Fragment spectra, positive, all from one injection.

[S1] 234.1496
  86.0970 : 0.058 = C5H12N+
  105.0703 : 0.110 = C8H9+
  132.0814 : 0.359 = C9H10N+
  178.0870 : 0.161 = C10H12NO2+
  188.1441 : 1.000 = C13H18N+
  189.1476 : 0.064
  202.2384 : 0.028
  206.1546 : 0.126 = C13H20NO+
-> Composition C14H20NO2+; not identified further. RT = 1092 s

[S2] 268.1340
  120.0814 : 0.312 = C8H10N+
  130.0657 : 0.287 = C9H8N+
  176.0713 : 0.064 = C10H10NO2+
  202.2389 : 0.020
  205.1024 : 0.048 = C16H13+
  222.1285 : 1.000 = C16H16N+
  223.1319 : 0.117
  240.1388 : 0.096 = C16H18NO+
  257.1962 : 0.025
-> Tentative composition C17H18NO2+. Possibly formed in the source. RT = 1087 s

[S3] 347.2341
  188.1441 : 0.189 = C13H18N+
  189.1478 : 0.022
  202.2402 : 0.024
  234.1497 : 1.000 = C14H20NO2+
  235.1531 : 0.139
  284.0670 : 0.030
-> C20H31N2O3+; most likely C20H30N2O3 as [M+H]+. No structure assigned. Class: Carboxylic acids and derivatives. RT = 1097 s.
Ranked candidates for C20H30N2O3 [M+H]+: 0.11 CC(C)CC(NC(Cc1ccccc1)C(=O)N1CCCCC1)C(=O)O (in silico); 0.89 other

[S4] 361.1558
  125.9236 : 0.029
  182.0846 : 0.034
  190.2293 : 0.027
  202.2395 : 0.063
  234.1289 : 0.053 = C17H16N+
  244.1129 : 0.046 = C18H14N+
  246.1281 : 0.046 = C18H16N+
  256.1125 : 0.078 = C19H14N+
  257.0882 : 0.029
  257.1237 : 0.057
  269.0735 : 0.027
  271.1240 : 0.417 = C19H15N2+
  272.1348 : 0.032
  273.1396 : 0.246 = C19H17N2+
  283.1231 : 0.053 = C20H15N2+
  284.0674 : 0.116
  284.1081 : 0.038
  284.1319 : 0.094
  285.1165 : 0.029
  286.1241 : 0.104 = C20H16NO+
  298.1222 : 0.043 = C21H16NO+
  301.1347 : 0.328 = C20H17N2O+
  302.1425 : 1.000 = C20H18N2O+•
  303.1453 : 0.132
  315.1507 : 0.064 = C21H19N2O+
  316.1336 : 0.088 = C21H18NO2+
  319.2599 : 0.028
  325.1348 : 0.072 = C22H17N2O+
-> Tentative composition C22H21N2O3+. RT = 1100 s

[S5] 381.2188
  188.1441 : 0.440 = C13H18N+
  189.1474 : 0.055
  222.1287 : 0.041 = C16H16N+
  268.1341 : 1.000 = C17H18NO2+
  269.1375 : 0.177
  284.0672 : 0.020
  335.2119 : 0.038
-> C23H29N2O3+; most likely C23H28N2O3 as [M+H]+. No structure assigned. RT = 1082 s

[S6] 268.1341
  120.0814 : 0.300 = C8H10N+
  121.0846 : 0.020
  130.0657 : 0.283 = C9H8N+
  176.0714 : 0.056 = C10H10NO2+
  205.1020 : 0.040 = C16H13+
  222.1285 : 1.000 = C16H16N+
  223.1318 : 0.145
  240.1390 : 0.085 = C16H18NO+
-> Tentative composition C17H18NO2+. Possibly formed in the source. RT = 1083 s

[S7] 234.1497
  53.0391 : 0.033
  67.0860 : 0.037
  86.0756 : 0.049
  86.0970 : 0.104 = C5H12N+
  96.8617 : 0.034
  105.0706 : 0.056 = C8H9+
  132.0815 : 0.350 = C9H10N+
  132.8549 : 0.035
  169.2089 : 0.039
  178.0868 : 0.232 = C10H12NO2+
  188.1442 : 1.000 = C13H18N+
  189.1481 : 0.096
  202.2394 : 0.085
  206.1545 : 0.214 = C13H20NO+
  207.8501 : 0.041
-> Composition C14H20NO2+; not identified further. RT = 1098 s

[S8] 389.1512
  232.1130 : 0.039
  234.1289 : 0.026
  260.1080 : 0.055 = C18H14NO+
  262.1240 : 0.025
  271.1237 : 0.022
  273.1398 : 0.079 = C19H17N2+
  284.0675 : 0.028
  286.1237 : 0.030
  301.1344 : 0.028
  302.1188 : 0.023
  302.1426 : 0.129 = C20H18N2O+•
  303.1457 : 0.021
  327.1505 : 0.034
  343.1451 : 0.064 = C22H19N2O2+
  344.1296 : 0.042 = C22H18NO3+
  345.1609 : 0.186 = C22H21N2O2+
  361.1558 : 1.000 = C22H21N2O3+
  362.1593 : 0.208
-> Tentative composition C23H21N2O4+. Class: Camptothecins. RT = 1099 s

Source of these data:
Organism or sample type: Pseudonocardia
Study design: Actinobacteria isolated from ancient polar environments were cultured and their extracts profiled by LC-MS to assess specialized metabolite potential. Each isolate has two runs, and the study compares metabolite profiles across isolates and taxa.
Strain: KRD181
Project: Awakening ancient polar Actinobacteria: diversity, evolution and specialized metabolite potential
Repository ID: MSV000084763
